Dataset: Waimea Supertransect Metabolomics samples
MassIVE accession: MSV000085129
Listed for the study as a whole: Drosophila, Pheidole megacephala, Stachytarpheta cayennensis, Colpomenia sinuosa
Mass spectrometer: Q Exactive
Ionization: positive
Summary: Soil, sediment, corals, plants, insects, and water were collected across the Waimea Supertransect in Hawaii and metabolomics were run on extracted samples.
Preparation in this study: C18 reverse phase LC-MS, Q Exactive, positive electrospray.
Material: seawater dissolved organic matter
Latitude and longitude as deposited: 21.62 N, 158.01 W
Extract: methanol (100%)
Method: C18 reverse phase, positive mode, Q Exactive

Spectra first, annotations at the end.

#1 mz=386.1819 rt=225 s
    203.107, 23.8 C13H15O2+
    231.102, 27.3
    245.118, 30.6 C15H17O3+
    259.098, 28.6 C15H15O4+
    259.133, 28.6 C16H19O3+
    263.128, 23.7 C15H19O4+
    273.113, 42.4 C16H17O4+
    277.108, 23.2 C15H17O5+
    287.129, 26.2 C17H19O4+ (loss of CH9NO4)
    291.087, 26.1 C15H15O6+ (loss of C3H13NO2)
    291.124, 52.7 C16H19O5+ (loss of C2H9NO3)
    301.108, 26.4 C17H17O5+ (loss of CH11NO3)
    305.139, 48.5 C17H21O5+ (loss of CH7NO3)
    309.135, 29.9 C16H21O6+ (loss of C2H7NO2)
    319.118, 41.0 C17H19O6+ (loss of CH9NO2)
    323.150, 38.5 C17H23O6+ (loss of CH5NO2)
    333.134, 54.2 C18H21O6+ (loss of 2 H2O + NH3)
    333.170, 29.9
    337.092, 25.7
    337.129, 34.4 C17H21O7+ (loss of CH7NO)
    351.145, 100.0 C18H23O7+ (loss of H2O + NH3)
    369.155, 36.0 C18H25O8+ (loss of NH3)
#2 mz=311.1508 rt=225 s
    161.096, 45.3 C11H13O+
    163.076, 52.8 C10H11O2+
    173.096, 51.3 C12H13O+
    177.091, 46.9 C11H13O2+
    187.112, 54.2 C13H15O+
    191.071, 60.1 C11H11O3+
    191.107, 58.2 C12H15O2+
    205.086, 78.6 C12H13O3+
    205.123, 60.4 C13H17O2+
    215.107, 58.0 C14H15O2+ (loss of C2H8O4)
    219.066, 64.0
    219.101, 56.4 C13H15O3+ (loss of C3H8O3)
    233.081, 79.1 C13H13O4+ (loss of C3H10O2)
    233.117, 100.0 C14H17O3+ (loss of C2H6O3)
    247.133, 64.6 C15H19O3+ (loss of CH2O2 + H2O)
    251.091, 45.4 C13H15O5+ (loss of C3H8O)
    261.113, 51.3 C15H17O4+ (loss of CH6O2)
    275.128, 46.1 C16H19O4+ (loss of 2 H2O)
    279.087, 52.1
    293.103, 48.8
    293.139, 90.6 C16H21O5+ (loss of H2O)
    311.150, 49.2 C16H23O6+ (precursor)
#3 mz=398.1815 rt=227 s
    87.045, 32.5 C4H7O2+
    215.108, 24.9 C14H15O2+
    229.121, 27.1
    243.102, 28.0
    257.117, 34.6 C16H17O3+
    271.133, 23.5 C17H19O3+
    275.129, 37.5 C16H19O4+
    285.113, 31.5 C17H17O4+
    285.149, 23.8 C18H21O3+
    289.108, 31.9 C16H17O5+
    303.123, 57.5 C17H19O5+ (loss of C2H9NO3)
    317.139, 57.4 C18H21O5+ (loss of CH7NO3)
    317.176, 30.2
    321.134, 27.2 C17H21O6+ (loss of C2H7NO2)
    331.118, 41.0 C18H19O6+ (loss of CH9NO2)
    335.150, 49.9 C18H23O6+ (loss of CH5NO2)
    345.133, 49.7 C19H21O6+ (loss of 2 H2O + NH3)
    345.171, 42.6
    349.129, 35.9 C18H21O7+ (loss of CH7NO)
    363.144, 100.0 C19H23O7+ (loss of H2O + NH3)
    363.182, 56.7
    381.155, 68.2 C19H25O8+ (loss of NH3)
#4 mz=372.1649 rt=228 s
    189.092, 30.3 C12H13O2+
    217.086, 39.5
    231.102, 47.5 C14H15O3+
    245.082, 29.1 C14H13O4+
    249.112, 37.2 C14H17O4+
    259.097, 43.4 C15H15O4+
    259.133, 47.1 C16H19O3+
    277.108, 66.7 C15H17O5+ (loss of C2H9NO3)
    277.143, 41.7 C16H21O4+ (loss of CH5NO4)
    291.123, 41.5 C16H19O5+ (loss of CH7NO3)
    291.159, 32.5
    295.118, 34.9 C15H19O6+ (loss of C2H7NO2)
    305.103, 50.5 C16H17O6+ (loss of CH9NO2)
    305.139, 45.7
    309.133, 50.5 C16H21O6+ (loss of CH5NO2)
    319.118, 33.2 C17H19O6+ (loss of 2 H2O + NH3)
    319.155, 56.1
    323.113, 59.7 C16H19O7+ (loss of CH7NO)
    323.150, 30.4
    337.129, 100.0 C17H21O7+ (loss of H2O + NH3)
    337.165, 65.6
    355.139, 53.8 C17H23O8+ (loss of NH3)
#5 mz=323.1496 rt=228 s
    185.096, 36.0 C13H13O+
    189.091, 34.1 C12H13O2+
    199.112, 33.9 C14H15O+
    203.071, 50.1 C12H11O3+
    203.107, 45.9 C13H15O2+
    217.086, 36.9 C13H13O3+
    217.122, 38.8 C14H17O2+
    227.107, 34.5 C15H15O2+ (loss of C2H8O4)
    231.029, 34.7
    231.064, 44.0
    231.101, 34.3 C14H15O3+ (loss of C3H8O3)
    245.081, 41.4 C14H13O4+ (loss of C3H10O2)
    245.117, 75.8 C15H17O3+ (loss of C2H6O3)
    259.133, 38.3 C16H19O3+ (loss of CH2O2 + H2O)
    263.056, 49.8
    263.092, 41.0 C14H15O5+ (loss of C3H8O)
    263.129, 37.5 C15H19O4+ (loss of C2H4O2)
    277.144, 34.5 C16H21O4+ (loss of CH2O2)
    287.129, 36.4 C17H19O4+ (loss of 2 H2O)
    291.088, 37.5
    305.139, 68.7 C17H21O5+ (loss of H2O)
    323.149, 100.0 C17H23O6+ (precursor)
#6 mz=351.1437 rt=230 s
    157.101, 27.5 C12H13+
    189.091, 25.1 C12H13O2+
    199.112, 27.5 C14H15O+
    203.107, 24.0 C13H15O2+
    227.107, 32.4 C15H15O2+
    231.066, 27.7 C13H11O4+
    231.102, 38.3 C14H15O3+
    245.117, 36.9
    255.139, 24.2 C17H19O2+ (loss of CH4O5)
    259.096, 26.5
    273.077, 26.5 C15H13O5+ (loss of C3H10O2)
    273.113, 53.3 C16H17O4+ (loss of C2H6O3)
    273.149, 25.5 C17H21O3+ (loss of CH2O4)
    287.129, 29.1 C17H19O4+ (loss of CH2O2 + H2O)
    291.087, 25.2 C15H15O6+ (loss of C3H8O)
    291.123, 29.5 C16H19O5+ (loss of C2H4O2)
    305.139, 25.5 C17H21O5+ (loss of CH2O2)
    315.160, 26.5
    319.120, 30.8 C17H19O6+ (loss of CH4O)
    333.133, 44.5 C18H21O6+ (loss of H2O)
    333.171, 36.1
    351.143, 100.0 C18H23O7+ (precursor)
#7 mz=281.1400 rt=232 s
    119.086, 33.4 C9H11+
    133.101, 36.0 C10H13+
    147.081, 30.1 C10H11O+
    157.101, 28.2 C12H13+
    161.060, 31.8 C10H9O2+
    161.096, 52.2 C11H13O+
    175.076, 33.3 C11H11O2+
    175.112, 55.9 C12H15O+
    189.091, 41.3 C12H13O2+ (loss of C3H8O3)
    195.066, 33.6 C10H11O4+ (loss of C5H10O)
    203.071, 36.2 C12H11O3+ (loss of C3H10O2)
    203.107, 100.0 C13H15O2+ (loss of C2H6O3)
    217.123, 52.7 C14H17O2+ (loss of CH2O2 + H2O)
    221.081, 53.5 C12H13O4+ (loss of C3H8O)
    221.117, 67.2 C13H17O3+ (loss of C2H4O2)
    231.102, 26.2 C14H15O3+ (loss of CH6O2)
    235.133, 53.9 C14H19O3+ (loss of CH2O2)
    245.118, 29.4 C15H17O3+ (loss of 2 H2O)
    249.075, 30.3
    249.112, 32.1 C14H17O4+ (loss of CH4O)
    263.129, 78.0 C15H19O4+ (loss of H2O)
    281.139, 78.3 C15H21O5+ (precursor)
#8 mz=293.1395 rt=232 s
    145.102, 22.0 C11H13+
    159.081, 24.1 C11H11O+
    159.117, 22.7 C12H15+
    173.096, 38.4 C12H13O+
    187.076, 23.6 C12H11O2+
    187.112, 35.4 C13H15O+
    201.055, 22.5
    201.091, 24.3 C13H13O2+ (loss of C3H8O3)
    205.086, 21.8 C12H13O3+ (loss of C4H8O2)
    205.122, 22.8 C13H17O2+ (loss of C3H4O3)
    215.071, 20.3 C13H11O3+ (loss of C3H10O2)
    215.107, 37.6 C14H15O2+ (loss of C2H6O3)
    219.102, 21.1 C13H15O3+ (loss of C3H6O2)
    229.123, 25.5 C15H17O2+ (loss of CH2O2 + H2O)
    233.081, 46.0 C13H13O4+ (loss of C3H8O)
    233.117, 46.0 C14H17O3+ (loss of C2H4O2)
    247.133, 32.7 C15H19O3+ (loss of CH2O2)
    261.076, 25.7
    261.111, 24.5
    275.092, 27.2
    275.129, 46.8 C16H19O4+ (loss of H2O)
    293.139, 100.0 C16H21O5+ (precursor)
#9 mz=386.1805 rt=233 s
    189.091, 29.9 C12H13O2+
    203.108, 30.1 C13H15O2+
    213.092, 32.2
    231.102, 37.8
    245.117, 54.5 C15H17O3+
    249.113, 31.4 C14H17O4+
    259.098, 36.0 C15H15O4+
    273.113, 54.1 C16H17O4+
    277.108, 38.3 C15H17O5+
    291.087, 36.4 C15H15O6+ (loss of C3H13NO2)
    291.123, 73.7 C16H19O5+ (loss of C2H9NO3)
    305.139, 57.9 C17H21O5+ (loss of CH7NO3)
    309.134, 35.1 C16H21O6+ (loss of C2H7NO2)
    319.119, 71.3 C17H19O6+ (loss of CH9NO2)
    323.149, 49.6 C17H23O6+ (loss of CH5NO2)
    333.134, 41.0 C18H21O6+ (loss of 2 H2O + NH3)
    333.171, 47.1
    337.091, 33.5
    337.129, 86.2 C17H21O7+ (loss of CH7NO)
    351.145, 100.0 C18H23O7+ (loss of H2O + NH3)
    351.182, 40.1
    369.156, 48.6 C18H25O8+ (loss of NH3)
#10 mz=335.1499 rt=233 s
    173.096, 29.1 C12H13O+
    187.113, 18.5 C13H15O+
    201.127, 18.2 C14H17O+
    215.071, 19.4 C13H11O3+
    215.107, 33.6 C14H15O2+
    229.086, 22.8 C14H13O3+
    229.123, 34.9 C15H17O2+
    243.064, 24.6
    243.100, 23.3
    243.138, 18.4 C16H19O2+ (loss of C2H4O4)
    257.116, 35.6
    271.134, 21.7 C17H19O3+ (loss of CH2O2 + H2O)
    275.092, 23.4 C15H15O5+ (loss of C3H8O)
    275.129, 29.6 C16H19O4+ (loss of C2H4O2)
    285.119, 18.2
    289.144, 25.2 C17H21O4+ (loss of CH2O2)
    299.128, 20.2 C18H19O4+ (loss of 2 H2O)
    303.126, 26.0
    317.103, 20.6
    317.139, 46.2 C18H21O5+ (loss of H2O)
    317.175, 28.3
    335.149, 100.0 C18H23O6+ (precursor)
#11 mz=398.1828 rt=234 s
    99.045, 36.0 C5H7O2+
    215.107, 28.0 C14H15O2+
    229.123, 29.8 C15H17O2+
    243.102, 31.3
    257.118, 29.1 C16H17O3+
    275.128, 34.1 C16H19O4+
    285.113, 40.7 C17H17O4+
    289.108, 30.9 C16H17O5+
    299.164, 29.6
    303.123, 55.1 C17H19O5+ (loss of C2H9NO3)
    303.160, 30.6 C18H23O4+ (loss of CH5NO4)
    317.139, 55.4 C18H21O5+ (loss of CH7NO3)
    317.176, 32.1
    321.134, 29.7 C17H21O6+ (loss of C2H7NO2)
    331.118, 44.8 C18H19O6+ (loss of CH9NO2)
    335.150, 60.8 C18H23O6+ (loss of CH5NO2)
    345.133, 40.7 C19H21O6+ (loss of 2 H2O + NH3)
    345.171, 44.2
    349.129, 47.1 C18H21O7+ (loss of CH7NO)
    363.144, 100.0 C19H23O7+ (loss of H2O + NH3)
    363.182, 58.3
    381.154, 46.5 C19H25O8+ (loss of NH3)
#12 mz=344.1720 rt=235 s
    149.060, 27.4 C9H9O2+
    161.096, 26.2 C11H13O+
    189.091, 34.3 C12H13O2+
    195.066, 43.4 C10H11O4+
    203.107, 44.9 C13H15O2+
    207.102, 36.0 C12H15O3+
    221.118, 34.4 C13H17O3+
    231.102, 49.0 C14H15O3+
    231.137, 28.8
    235.097, 35.3 C13H15O4+
    249.112, 78.1 C14H17O4+ (loss of C2H9NO3)
    263.128, 31.6 C15H19O4+ (loss of CH7NO3)
    267.123, 46.7 C14H19O5+ (loss of C2H7NO2)
    277.108, 54.6 C15H17O5+ (loss of CH9NO2)
    281.139, 35.9 C15H21O5+ (loss of CH5NO2)
    291.123, 31.0 C16H19O5+ (loss of 2 H2O + NH3)
    291.159, 34.6
    295.082, 28.7
    295.118, 65.3 C15H19O6+ (loss of CH7NO)
    309.134, 100.0 C16H21O6+ (loss of H2O + NH3)
    309.170, 57.1
    327.145, 51.3 C16H23O7+ (loss of NH3)
#13 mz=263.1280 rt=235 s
    101.024, 5.6 C4H5O3+
    105.019, 6.6 C3H5O4+
    129.019, 11.7 C5H5O4+
    133.050, 16.4 C5H9O4+
    143.034, 24.6 C6H7O4+
    157.050, 100.0 C7H9O4+
    157.101, 6.1 C12H13+
    161.096, 7.3 C11H13O+
    171.118, 5.6 C13H15+ (loss of C2H4O4)
    175.076, 7.6 C11H11O2+ (loss of C4H8O2)
    175.112, 9.5 C12H15O+ (loss of C3H4O3)
    189.091, 7.7 C12H13O2+ (loss of C3H6O2)
    199.113, 6.5 C14H15O+ (loss of CH2O2 + H2O)
    203.068, 11.1
    203.107, 15.2 C13H15O2+ (loss of C2H4O2)
    217.087, 7.5 C13H13O3+ (loss of C2H6O)
    217.122, 11.6 C14H17O2+ (loss of CH2O2)
    231.029, 6.5
    231.067, 8.1
    245.081, 10.9
    245.117, 12.3 C15H17O3+ (loss of H2O)
    263.129, 29.6 C15H19O4+ (precursor)
#14 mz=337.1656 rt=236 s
    133.102, 30.0 C10H13+
    157.102, 30.6 C12H13+
    161.096, 26.1 C11H13O+
    189.092, 25.1 C12H13O2+
    203.071, 25.3 C12H11O3+
    203.107, 27.3 C13H15O2+
    213.128, 32.9 C15H17O+
    217.087, 39.1 C13H13O3+
    217.122, 26.8 C14H17O2+
    231.102, 33.3 C14H15O3+
    231.138, 34.0 C15H19O2+
    241.123, 31.9 C16H17O2+ (loss of C2H8O4)
    245.045, 33.2
    245.118, 26.7 C15H17O3+ (loss of C3H8O3)
    259.097, 32.4 C15H15O4+ (loss of C3H10O2)
    259.133, 36.5 C16H19O3+ (loss of C2H6O3)
    273.149, 31.5 C17H21O3+ (loss of CH2O2 + H2O)
    277.108, 31.3 C15H17O5+ (loss of C3H8O)
    277.145, 26.8 C16H21O4+ (loss of C2H4O2)
    301.144, 43.1 C18H21O4+ (loss of 2 H2O)
    319.155, 51.6 C18H23O5+ (loss of H2O)
    337.164, 100.0 C18H25O6+ (precursor)
#15 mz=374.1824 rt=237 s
    177.092, 33.8 C11H13O2+
    191.107, 32.6 C12H15O2+
    201.091, 45.6 C13H13O2+
    205.086, 41.0 C12H13O3+
    219.102, 56.9
    233.118, 39.6 C14H17O3+
    237.076, 31.7
    237.112, 38.7 C13H17O4+
    247.061, 31.7
    247.096, 52.6 C14H15O4+
    261.113, 72.5 C15H17O4+
    265.071, 32.3
    265.106, 40.1
    279.087, 38.6 C14H15O6+ (loss of C3H13NO2)
    279.123, 80.2 C15H19O5+ (loss of C2H9NO3)
    289.108, 38.0 C16H17O5+ (loss of CH11NO3)
    297.098, 34.1 C14H17O7+ (loss of C3H11NO)
    307.119, 78.2 C16H19O6+ (loss of CH9NO2)
    321.134, 56.2 C17H21O6+ (loss of 2 H2O + NH3)
    325.092, 54.6
    325.129, 86.6 C16H21O7+ (loss of CH7NO)
    339.145, 100.0 C17H23O7+ (loss of H2O + NH3)
#16 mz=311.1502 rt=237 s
    131.086, 50.8 C10H11+
    133.101, 63.7 C10H13+
    145.101, 53.9 C11H13+
    149.097, 54.1 C10H13O+
    163.076, 51.8 C10H11O2+
    173.096, 86.5 C12H13O+
    177.091, 59.7 C11H13O2+
    187.112, 71.8 C13H15O+
    191.070, 70.4 C11H11O3+
    191.107, 81.8 C12H15O2+
    201.091, 59.2 C13H13O2+
    205.123, 69.3 C13H17O2+
    215.107, 66.2 C14H15O2+ (loss of C2H8O4)
    219.066, 57.8
    219.102, 79.5 C13H15O3+ (loss of C3H8O3)
    233.117, 100.0 C14H17O3+ (loss of C2H6O3)
    251.091, 56.6
    251.127, 59.0
    261.114, 59.3 C15H17O4+ (loss of CH6O2)
    279.125, 61.4 C15H19O5+ (loss of CH4O)
    293.140, 67.8 C16H21O5+ (loss of H2O)
    311.151, 68.2 C16H23O6+ (precursor)
#17 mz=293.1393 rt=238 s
    101.060, 21.6 C5H9O2+
    103.040, 32.4 C4H7O3+
    159.081, 26.0 C11H11O+
    159.117, 24.6 C12H15+
    173.096, 29.9 C12H13O+
    187.076, 57.5 C12H11O2+
    187.112, 31.7 C13H15O+
    189.091, 21.0 C12H13O2+
    201.091, 21.9 C13H13O2+ (loss of C3H8O3)
    205.086, 20.4 C12H13O3+ (loss of C4H8O2)
    205.123, 21.8 C13H17O2+ (loss of C3H4O3)
    215.071, 22.7 C13H11O3+ (loss of C3H10O2)
    215.107, 39.2 C14H15O2+ (loss of C2H6O3)
    219.101, 27.0 C13H15O3+ (loss of C3H6O2)
    229.123, 23.8 C15H17O2+ (loss of CH2O2 + H2O)
    233.081, 38.3 C13H13O4+ (loss of C3H8O)
    233.117, 40.8 C14H17O3+ (loss of C2H4O2)
    247.133, 33.1 C15H19O3+ (loss of CH2O2)
    261.075, 23.5
    261.112, 25.9
    275.129, 40.8 C16H19O4+ (loss of H2O)
    293.139, 100.0 C16H21O5+ (precursor)
#18 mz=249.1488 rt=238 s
    119.086, 18.1 C9H11+
    143.086, 19.1 C11H11+
    145.101, 30.0 C11H13+
    147.081, 22.8 C10H11O+
    147.117, 18.7 C11H15+
    161.096, 28.7 C11H13O+ (loss of C4H8O2)
    171.117, 24.5 C13H15+ (loss of C2H6O3)
    173.096, 24.2 C12H13O+ (loss of C3H8O2)
    175.039, 18.4
    175.075, 21.8 C11H11O2+ (loss of C4H10O)
    175.112, 20.6 C12H15O+ (loss of C3H6O2)
    185.132, 20.0 C14H17+ (loss of CH2O2 + H2O)
    189.055, 24.6
    189.091, 46.2 C12H13O2+ (loss of C3H8O)
    189.128, 51.9 C13H17O+ (loss of C2H4O2)
    191.107, 25.2 C12H15O2+ (loss of C3H6O)
    203.107, 32.7 C13H15O2+ (loss of C2H6O)
    203.144, 41.3 C14H19O+ (loss of CH2O2)
    213.128, 24.1 C15H17O+ (loss of 2 H2O)
    231.102, 29.7
    231.138, 62.6 C15H19O2+ (loss of H2O)
    249.149, 100.0 C15H21O3+ (precursor)
#19 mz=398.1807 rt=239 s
    229.122, 36.1 C15H17O2+
    243.103, 39.1
    257.119, 36.0 C16H17O3+
    271.097, 35.5 C16H15O4+
    275.129, 34.4 C16H19O4+
    285.113, 44.8 C17H17O4+
    285.149, 34.4 C18H21O3+
    299.165, 34.1
    303.087, 36.8 C16H15O6+ (loss of C3H13NO2)
    303.123, 71.0 C17H19O5+ (loss of C2H9NO3)
    303.160, 36.8 C18H23O4+ (loss of CH5NO4)
    317.139, 50.8 C18H21O5+ (loss of CH7NO3)
    317.176, 44.9
    321.134, 41.9 C17H21O6+ (loss of C2H7NO2)
    331.118, 48.1 C18H19O6+ (loss of CH9NO2)
    335.149, 55.7 C18H23O6+ (loss of CH5NO2)
    345.133, 41.1 C19H21O6+ (loss of 2 H2O + NH3)
    345.170, 65.2
    349.129, 63.8 C18H21O7+ (loss of CH7NO)
    363.144, 100.0 C19H23O7+ (loss of H2O + NH3)
    363.181, 80.7
    381.155, 70.9 C19H25O8+ (loss of NH3)
#20 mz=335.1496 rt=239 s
    159.080, 21.4 C11H11O+
    173.096, 30.5 C12H13O+
    187.076, 20.6 C12H11O2+
    187.112, 26.0 C13H15O+
    201.127, 20.9 C14H17O+
    215.071, 23.9 C13H11O3+
    215.107, 39.0 C14H15O2+
    229.086, 22.5 C14H13O3+
    229.122, 37.2 C15H17O2+
    243.104, 23.3
    257.117, 42.1 C16H17O3+ (loss of C2H6O3)
    271.134, 28.4 C17H19O3+ (loss of CH2O2 + H2O)
    275.060, 25.0
    275.093, 25.4 C15H15O5+ (loss of C3H8O)
    275.129, 34.2 C16H19O4+ (loss of C2H4O2)
    289.144, 28.0 C17H21O4+ (loss of CH2O2)
    299.128, 21.4 C18H19O4+ (loss of 2 H2O)
    303.088, 25.1
    303.126, 28.9
    317.139, 49.6 C18H21O5+ (loss of H2O)
    317.176, 29.7
    335.149, 100.0 C18H23O6+ (precursor)
#21 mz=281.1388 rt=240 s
    119.086, 35.6 C9H11+
    133.101, 35.3 C10H13+
    147.081, 38.7 C10H11O+
    161.060, 62.0 C10H9O2+
    161.096, 60.8 C11H13O+
    175.075, 38.6 C11H11O2+
    175.112, 60.6 C12H15O+
    189.054, 31.1
    189.092, 40.9 C12H13O2+ (loss of C3H8O3)
    193.086, 31.0 C11H13O3+ (loss of C4H8O2)
    203.071, 29.5 C12H11O3+ (loss of C3H10O2)
    203.107, 100.0 C13H15O2+ (loss of C2H6O3)
    207.102, 42.8 C12H15O3+ (loss of C3H6O2)
    217.123, 46.9 C14H17O2+ (loss of CH2O2 + H2O)
    221.082, 72.1 C12H13O4+ (loss of C3H8O)
    221.117, 69.8 C13H17O3+ (loss of C2H4O2)
    231.102, 40.8 C14H15O3+ (loss of CH6O2)
    235.133, 54.0 C14H19O3+ (loss of CH2O2)
    249.076, 32.8
    249.112, 60.8 C14H17O4+ (loss of CH4O)
    263.129, 58.9 C15H19O4+ (loss of H2O)
    281.139, 96.4 C15H21O5+ (precursor)
#22 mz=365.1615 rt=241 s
    145.101, 31.0 C11H13+
    161.097, 28.1 C11H13O+
    173.096, 30.5 C12H13O+
    199.112, 34.8 C14H15O+
    203.107, 30.4 C13H15O2+
    227.107, 27.7 C15H15O2+
    241.122, 38.2 C16H17O2+
    245.117, 38.9 C15H17O3+
    259.134, 31.2 C16H19O3+
    269.118, 32.3 C17H17O3+ (loss of C2H8O4)
    273.114, 29.7 C16H17O4+ (loss of C3H8O3)
    287.129, 54.8 C17H19O4+ (loss of C2H6O3)
    301.145, 41.8 C18H21O4+ (loss of CH2O2 + H2O)
    301.181, 29.3
    305.140, 28.3 C17H21O5+ (loss of C2H4O2)
    315.124, 26.7 C18H19O5+ (loss of CH6O2)
    319.156, 32.4 C18H23O5+ (loss of CH2O2)
    329.176, 30.7
    333.135, 36.3 C18H21O6+ (loss of CH4O)
    347.151, 51.6 C19H23O6+ (loss of H2O)
    347.188, 35.2
    365.160, 100.0 C19H25O7+ (precursor)
#23 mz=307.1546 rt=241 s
    159.081, 23.9 C11H11O+
    159.117, 21.9 C12H15+
    161.060, 22.7 C10H9O2+
    173.096, 33.1 C12H13O+
    187.076, 27.6 C12H11O2+
    187.112, 31.2 C13H15O+
    201.091, 31.8 C13H13O2+
    201.128, 29.3 C14H17O+
    215.107, 29.2 C14H15O2+ (loss of C3H8O3)
    229.086, 34.5 C14H13O3+ (loss of C3H10O2)
    229.122, 40.5 C15H17O2+ (loss of C2H6O3)
    243.138, 24.4 C16H19O2+ (loss of CH2O2 + H2O)
    247.060, 23.4
    247.096, 37.2
    247.133, 38.8 C15H19O3+ (loss of C2H4O2)
    261.148, 27.0 C16H21O3+ (loss of CH2O2)
    271.134, 22.4 C17H19O3+ (loss of 2 H2O)
    275.094, 31.1
    275.130, 22.0 C16H19O4+ (loss of CH4O)
    289.109, 26.6
    289.145, 43.4 C17H21O4+ (loss of H2O)
    307.155, 100.0 C17H23O5+ (precursor)
#24 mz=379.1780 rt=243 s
    109.065, 26.7 C7H9O+
    119.086, 27.2 C9H11+
    161.096, 27.1 C11H13O+
    213.091, 29.9 C14H13O2+
    227.106, 33.3
    241.121, 31.2
    255.140, 34.3 C17H19O2+
    259.133, 26.6 C16H19O3+
    283.110, 28.4
    287.094, 32.8
    287.132, 29.5
    301.109, 32.6 C17H17O5+ (loss of C3H10O2)
    301.145, 46.7 C18H21O4+ (loss of C2H6O3)
    315.161, 26.7 C19H23O4+ (loss of CH2O2 + H2O)
    319.120, 30.3
    319.151, 28.1
    343.155, 26.5 C20H23O5+ (loss of 2 H2O)
    347.113, 33.3
    347.148, 37.2
    361.166, 41.8 C20H25O6+ (loss of H2O)
    361.203, 26.9
    379.176, 100.0 C20H27O7+ (precursor)
#25 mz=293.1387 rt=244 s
    145.101, 25.9 C11H13+
    173.096, 46.0 C12H13O+
    187.076, 27.4 C12H11O2+
    187.112, 55.5 C13H15O+
    201.091, 30.6 C13H13O2+ (loss of C3H8O3)
    201.127, 24.3 C14H17O+ (loss of C2H4O4)
    205.086, 29.8 C12H13O3+ (loss of C4H8O2)
    205.122, 28.7 C13H17O2+ (loss of C3H4O3)
    215.071, 28.4 C13H11O3+ (loss of C3H10O2)
    215.107, 57.3 C14H15O2+ (loss of C2H6O3)
    219.102, 38.4 C13H15O3+ (loss of C3H6O2)
    229.122, 39.7 C15H17O2+ (loss of CH2O2 + H2O)
    233.081, 46.3 C13H13O4+ (loss of C3H8O)
    233.117, 57.3 C14H17O3+ (loss of C2H4O2)
    247.133, 41.5 C15H19O3+ (loss of CH2O2)
    257.118, 25.0 C16H17O3+ (loss of 2 H2O)
    261.077, 31.1
    261.113, 30.7 C15H17O4+ (loss of CH4O)
    275.058, 27.6
    275.129, 53.5 C16H19O4+ (loss of H2O)
    275.165, 26.7
    293.139, 100.0 C16H21O5+ (precursor)

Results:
1 (386.1819): Ion C18H28NO8+, likely [M+NH4]+ of C18H24O8; structure open.
2 (311.1508): Ion C16H23O6+, likely [M+H]+ of C16H22O6; structure open.
3 (398.1815): Ion C19H28NO8+, likely [M+NH4]+ of C19H24O8; structure open.
4 (372.1649): Ion C17H26NO8+, likely [M+NH4]+ of C17H22O8; structure open.
5 (323.1496): Composition C17H23O6+; not identified further.
6 (351.1437): Composition C18H23O7+; not identified further.
7 (281.1400): Composition C15H21O5+; not identified further.
8 (293.1395): Composition C16H21O5+; not identified further.
9 (386.1805): Ion C18H28NO8+, likely [M+NH4]+ of C18H24O8; structure open.
10 (335.1499): Composition C18H23O6+; not identified further.
11 (398.1828): Ion C19H28NO8+, likely [M+NH4]+ of C19H24O8; structure open.
12 (344.1720): Ion C16H26NO7+, likely [M+NH4]+ of C16H22O7; structure open.
13 (263.1280): Composition C15H19O4+; not identified further.
14 (337.1656): Composition C18H25O6+; not identified further.
15 (374.1824): Ion C17H28NO8+, likely [M+NH4]+ of C17H24O8; structure open.
16 (311.1502): Composition C16H23O6+; not identified further.
17 (293.1393): Composition C16H21O5+; not identified further.
18 (249.1488): Composition C15H21O3+; not identified further.
19 (398.1807): Ion C19H28NO8+, likely [M+NH4]+ of C19H24O8; structure open.
20 (335.1496): Composition C18H23O6+; not identified further.
21 (281.1388): Composition C15H21O5+; not identified further.
22 (365.1615): Ion C19H25O7+, likely [M+H]+ of C19H24O7; structure open.
23 (307.1546): Composition C17H23O5+; not identified further.
24 (379.1780): Ion C20H27O7+, likely [M+H]+ of C20H26O7; structure open.
25 (293.1387): Composition C16H21O5+; not identified further.
